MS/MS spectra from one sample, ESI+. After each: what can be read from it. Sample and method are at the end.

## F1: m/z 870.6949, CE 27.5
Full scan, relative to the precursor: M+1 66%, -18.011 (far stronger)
62.0069,24
86.0966,33
91.9479,30
91.9531,85
156.9436,30
184.0740,999 C5H15NO4P+
286.2566,27
420.8719,26
531.0127,26
734.4736,41
-> Lipid: PC 42:2 (C50H96NO8P, [M+H]+). RT = 997 s

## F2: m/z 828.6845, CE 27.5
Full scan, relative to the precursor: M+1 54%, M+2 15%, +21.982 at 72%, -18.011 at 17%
86.0969,26
91.9490,86
91.9551,43
184.0740,999 C5H15NO4P+
239.1392,21
319.0026,21
-> ether phosphatidylcholine; PC O-40:2; C48H94NO7P; [M+H]+. Sum composition; the individual chains are not resolved. RT = 1000 s

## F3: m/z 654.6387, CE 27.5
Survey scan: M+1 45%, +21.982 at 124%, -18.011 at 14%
60.0449,999 C2H6NO+
83.0856,76 C6H11+
91.9493,243
95.0858,133 C7H11+
97.1016,65 C7H13+
121.1001,77
135.9440,75
174.9072,80
188.1227,70
264.2694,656 C18H34N+
265.2531,207 C18H33O+
282.2800,789 C18H36NO+
300.2909,772 C18H38NO2+
318.3016,250 C18H40NO3+
354.3751,270 C23H48NO+
369.4530,83
618.6219,154 C41H80NO2+ (2 H2O lost)
636.6329,813 C41H82NO3+ (H2O lost)
-> Likely formula C41H83NO4 ([M+H]+, ion C41H84NO4+). RT = 1001 s

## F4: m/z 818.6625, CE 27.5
86.0967,41 C5H12N+
184.0739,999 C5H15NO4P+
185.0776,221
186.0782,150
-> Likely formula C46H92NO8P ([M+H]+, ion C46H93NO8P+). RT = 1001 s

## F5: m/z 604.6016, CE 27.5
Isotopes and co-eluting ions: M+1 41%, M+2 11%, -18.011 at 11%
250.2533,38
252.2692,104 C17H34N+
264.2694,999 C18H34N+
282.2800,171 C18H36NO+
340.3579,21
-> [M+H-H2O]+ of Cer 18:1;O2/22:0, C40H79NO3 (rule-based lipid annotation). Double-bond positions are not determined. RT = 1005 s

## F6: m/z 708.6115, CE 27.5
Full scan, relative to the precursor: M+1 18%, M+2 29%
91.9496,999
95.0858,239 C7H11+
129.1051,210
292.8994,260
411.3457,511 C25H47O4+
491.4110,510 C31H55O4+
519.4369,304
-> [M+NH4]+ of TG 40:2, C43H78O6 (rule-based lipid annotation). RT = 1007 s

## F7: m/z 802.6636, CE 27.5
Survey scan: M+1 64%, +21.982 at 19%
86.0966,30
91.9489,31
91.9550,23
184.0739,999 C5H15NO4P+
185.0774,28
-> ether phosphatidylcholine; PC O-38:1; C46H92NO7P; [M+H]+. RT = 1009 s

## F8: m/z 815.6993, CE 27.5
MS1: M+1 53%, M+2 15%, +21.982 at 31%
86.0967,36
184.0741,999 C5H15NO4P+
-> Lipid SM 42:1;O2 (C47H95N2O6P, [M+H]+); chains and positions are not fixed. RT = 1011 s

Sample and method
Species: Mus musculus
MS platform: Thermo Q Exactive Orbitrap
Medium: high-fat diet
Treatment: vehicle
Material: blood plasma
Sample: chromatography: Reversed phase; Thermo Acclaim C30 (150 x 2.1mm,3um); diet: HFD; sample source: Plasma
Title: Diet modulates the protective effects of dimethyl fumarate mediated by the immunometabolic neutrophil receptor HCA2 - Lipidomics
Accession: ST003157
